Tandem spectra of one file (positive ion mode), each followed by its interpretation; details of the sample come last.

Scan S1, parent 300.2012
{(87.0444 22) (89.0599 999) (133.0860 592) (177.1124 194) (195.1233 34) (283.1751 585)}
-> Assigned ions: 133.0860 C6H13O3+, 89.0599 C4H9O2+. Hexaethylene glycol, OCCOCCOCCOCCOCCOCCO; C12H26O7, [M+NH4]+. No standard was run. Likely class: Organooxygen compounds. Confidence 0.95. Retention 176 s.
Candidates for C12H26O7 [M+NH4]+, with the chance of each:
  Hexaethylene glycol, OCCOCCOCCOCCOCCOCCO (95%)
  not listed (5%)

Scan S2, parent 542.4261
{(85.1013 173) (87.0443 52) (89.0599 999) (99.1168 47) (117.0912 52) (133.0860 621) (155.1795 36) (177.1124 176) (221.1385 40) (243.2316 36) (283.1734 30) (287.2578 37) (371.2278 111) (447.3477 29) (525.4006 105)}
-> Fragment formulas: 133.0860 C6H13O3+, 89.0599 C4H9O2+. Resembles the [M+NH4]+ spectrum of Polidocanol (CCCCCCCCCCCCOCCOCCOCCOCCOCCOCCOCCOCCOCCO, m/z 600.4681); the precursor differs by -C3H6O. Formula C27H56O9, [M+NH4]+. Treat the relationship as a lead only. Retention 634 s.

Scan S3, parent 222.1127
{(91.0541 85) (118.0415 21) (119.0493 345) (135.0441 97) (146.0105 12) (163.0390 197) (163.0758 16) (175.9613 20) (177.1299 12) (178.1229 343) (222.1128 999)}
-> The ion is C12H16NO3+. Confidence 1.00. Retention 31 s.

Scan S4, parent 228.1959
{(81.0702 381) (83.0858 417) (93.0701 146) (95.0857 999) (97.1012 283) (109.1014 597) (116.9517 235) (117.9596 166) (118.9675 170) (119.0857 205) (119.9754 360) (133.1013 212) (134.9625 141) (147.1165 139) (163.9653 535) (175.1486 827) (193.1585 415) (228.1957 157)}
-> Fragments: 193.1585 C13H21O+, 175.1486 C13H19+, 109.1014 C8H13+, 95.0857 C7H11+, 83.0858 C6H11+, 81.0702 C6H9+. The ion is C13H26NO2+. Confidence 0.99. Retention 682 s.

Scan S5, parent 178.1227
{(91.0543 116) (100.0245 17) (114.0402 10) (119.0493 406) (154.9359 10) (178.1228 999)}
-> Assigned ions: 119.0493 C8H7O+, 91.0543 C7H7+. The ion is C11H16NO+. Confidence 1.00. Retention 40 s.
Candidates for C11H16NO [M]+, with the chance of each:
  trimethyl(phenacyl)azanium, C[N+](C)(C)CC(=O)c1ccccc1 (18%)
  (2-formylphenyl)methyl-trimethylazanium, C[N+](C)(C)Cc1ccccc1C=O (5%)
  [(E)-2-(4-hydroxyphenyl)ethenyl]-trimethylazanium, C[N+](C)(C)C=Cc1ccc(O)cc1 (5%)
  not listed (72%)

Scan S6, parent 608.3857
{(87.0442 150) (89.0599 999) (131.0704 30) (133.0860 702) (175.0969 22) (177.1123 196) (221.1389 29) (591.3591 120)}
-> Assigned ions: 221.1389 C10H21O5+, 177.1123 C8H17O4+, 133.0860 C6H13O3+, 89.0599 C4H9O2+, 87.0442 C4H7O2+. C26H54O14, [M+NH4]+: HO-PEG13-OH or an isomer (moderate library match). OCCOCCOCCOCCOCCOCCOCCOCCOCCOCCOCCOCCOCCO. Retention 276 s.

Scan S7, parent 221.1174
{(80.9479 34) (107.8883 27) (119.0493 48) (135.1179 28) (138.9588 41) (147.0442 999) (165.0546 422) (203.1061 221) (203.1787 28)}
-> Main product ions: 203.1061 C13H15O2+, 165.0546 C9H9O3+, 147.0442 C9H7O2+. The ion is C13H17O3+. Confidence 1.00. Retention 602 s.

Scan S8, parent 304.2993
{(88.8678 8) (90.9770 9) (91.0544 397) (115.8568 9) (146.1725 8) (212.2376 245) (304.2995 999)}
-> Fragments: 212.2376 C14H30N+, 91.0544 C7H7+. [M]+ of C21H38N: Benzododecinium, CCCCCCCCCCCC[N+](C)(C)Cc1ccccc1, or an isomer much like it. Likely class: Benzene and substituted derivatives. Confidence 0.97. Retention 617 s.
Candidates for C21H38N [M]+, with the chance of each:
  Benzododecinium, CCCCCCCCCCCC[N+](C)(C)Cc1ccccc1 (97%)
  not listed (3%)

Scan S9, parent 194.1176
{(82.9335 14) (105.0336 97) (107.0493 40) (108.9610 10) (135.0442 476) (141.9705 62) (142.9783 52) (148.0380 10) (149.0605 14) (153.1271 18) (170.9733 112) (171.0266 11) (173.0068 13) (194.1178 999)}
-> Main product ions: 135.0442 C8H7O2+, 107.0493 C7H7O+, 105.0336 C7H5O+. The ion is C11H16NO2+. Confidence 0.99. Retention 62 s.

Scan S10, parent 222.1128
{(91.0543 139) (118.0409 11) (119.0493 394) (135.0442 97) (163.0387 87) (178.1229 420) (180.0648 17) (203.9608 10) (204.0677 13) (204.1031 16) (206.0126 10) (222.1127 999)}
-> Assigned ions: 178.1229 C11H16NO+, 119.0493 C8H7O+, 91.0543 C7H7+. The ion is C12H16NO3+. Confidence 1.00. Retention 60 s.

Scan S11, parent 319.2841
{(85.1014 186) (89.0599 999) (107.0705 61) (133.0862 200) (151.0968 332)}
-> Assigned ions: 151.0968 C6H15O4+, 85.1014 C6H13+. Level 2: Triethylene Glycol Monododecyl Ether | C18H38O4 | [M+H]+ | CCCCCCCCCCCCOCCOCCOCCO The spectrum does not place double bonds or branches. Retention 655 s.

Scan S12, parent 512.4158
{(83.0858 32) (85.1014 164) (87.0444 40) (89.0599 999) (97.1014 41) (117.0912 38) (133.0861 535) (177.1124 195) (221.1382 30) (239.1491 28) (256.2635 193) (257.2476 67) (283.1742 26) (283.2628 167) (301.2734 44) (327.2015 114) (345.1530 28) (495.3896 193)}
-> Main product ions: 495.3896 C26H55O8+, 327.2015 C14H31O8+, 177.1124 C8H17O4+, 133.0861 C6H13O3+, 89.0599 C4H9O2+, 85.1014 C6H13+. Level 3: related to the [M+NH4]+ ion of Polidocanol, CCCCCCCCCCCCOCCOCCOCCOCCOCCOCCOCCOCCOCCO, with -C4H8O2 (-88.0524 Da). Formula C26H54O8, [M+NH4]+. The link is tentative. Retention 651 s.

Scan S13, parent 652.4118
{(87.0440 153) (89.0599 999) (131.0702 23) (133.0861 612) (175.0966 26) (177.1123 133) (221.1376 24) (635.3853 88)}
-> The precursor loses H3N (ammonia) to 635.3853. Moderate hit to HO-PEG14-OH, C(COCCOCCOCCO)OCCOCCOCCOCCOCCOCCOCCOCCOCCOCCO; C28H58O15 as [M+NH4]+. The formula is firmer than the structure. Retention 284 s.

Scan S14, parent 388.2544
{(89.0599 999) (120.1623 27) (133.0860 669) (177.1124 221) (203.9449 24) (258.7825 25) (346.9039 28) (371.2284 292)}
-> Assigned ions: 371.2284 C16H35O9+, 177.1124 C8H17O4+, 133.0860 C6H13O3+, 89.0599 C4H9O2+. Octaethylene glycol, OCCOCCOCCOCCOCCOCCOCCOCCO; C16H34O9, [M+NH4]+. No standard was run. Likely class: Organooxygen compounds. Confidence 0.91. Retention 215 s.
Candidates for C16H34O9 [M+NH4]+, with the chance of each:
  Octaethylene glycol, OCCOCCOCCOCCOCCOCCOCCOCCO (91%)
  not listed (9%)

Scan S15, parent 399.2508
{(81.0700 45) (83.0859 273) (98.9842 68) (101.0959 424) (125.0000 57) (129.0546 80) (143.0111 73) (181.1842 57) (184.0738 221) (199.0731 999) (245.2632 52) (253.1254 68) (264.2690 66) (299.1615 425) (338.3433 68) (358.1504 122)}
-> Main product ions: 299.1615 C12H28O6P+, 199.0731 C6H16O5P+, 101.0959 C6H13O+, 83.0859 C6H11+. Level 3: C18H39O7P | [M+H]+ | Tri(butoxyethyl)phosphate or isomer | CCCCOCCOP(=O)(OCCOCCCC)OCCOCCCC. Compound class: Organic phosphoric acids and derivatives. Retention 636 s.

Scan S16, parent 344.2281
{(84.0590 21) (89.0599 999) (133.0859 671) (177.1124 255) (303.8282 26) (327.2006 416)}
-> Fragments: 133.0859 C6H13O3+, 89.0599 C4H9O2+. heptaethylene glycol, OCCOCCOCCOCCOCCOCCOCCO; C14H30O8, [M+NH4]+. No standard was run. Likely class: Organooxygen compounds. Confidence 0.96. Retention 197 s.
Candidates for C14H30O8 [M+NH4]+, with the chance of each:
  heptaethylene glycol, OCCOCCOCCOCCOCCOCCOCCO (96%)
  not listed (4%)

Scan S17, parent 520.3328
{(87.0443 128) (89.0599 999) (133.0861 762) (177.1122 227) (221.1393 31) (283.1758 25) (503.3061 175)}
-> The precursor loses H3N (ammonia) to 503.3061. undecaethylene glycol, C22H46O12, [M+NH4]+, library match (level 2). SMILES OCCOCCOCCOCCOCCOCCOCCOCCOCCOCCOCCO Stereochemistry is not determined. Belongs to Organic oxygen compounds / Organooxygen compounds. Retention 256 s.

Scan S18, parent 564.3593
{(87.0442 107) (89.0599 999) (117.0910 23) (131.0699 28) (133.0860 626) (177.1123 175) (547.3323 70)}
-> Fragments: 133.0860 C6H13O3+, 89.0599 C4H9O2+. Level 2: dodecaethylene glycol | C24H50O13 | [M+NH4]+ | C(CO)OCCOCCOCCOCCOCCOCCOCCOCCOCCOCCOCCO Stereochemistry is not determined. Retention 266 s.

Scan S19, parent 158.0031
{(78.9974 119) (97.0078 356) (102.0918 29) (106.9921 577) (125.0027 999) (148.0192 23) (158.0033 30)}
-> No annotation. Retention 186 s.

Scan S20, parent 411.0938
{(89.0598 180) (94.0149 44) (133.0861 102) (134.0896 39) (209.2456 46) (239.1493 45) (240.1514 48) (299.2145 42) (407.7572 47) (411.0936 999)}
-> Not annotated. Retention 630 s.

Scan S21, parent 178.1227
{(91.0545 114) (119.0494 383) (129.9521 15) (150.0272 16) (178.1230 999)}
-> Assigned ions: 119.0494 C8H7O+, 91.0545 C7H7+. The ion is C11H16NO+. Confidence 1.00. Retention 79 s.
Candidates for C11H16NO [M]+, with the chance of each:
  trimethyl(phenacyl)azanium, C[N+](C)(C)CC(=O)c1ccccc1 (21%)
  not listed (79%)

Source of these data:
Instrument: Q-Exactive
Run type: blank
Method: Q-Exactive LC-MS/MS
Study: DOM Scripps Pier - 02162016
Keywords: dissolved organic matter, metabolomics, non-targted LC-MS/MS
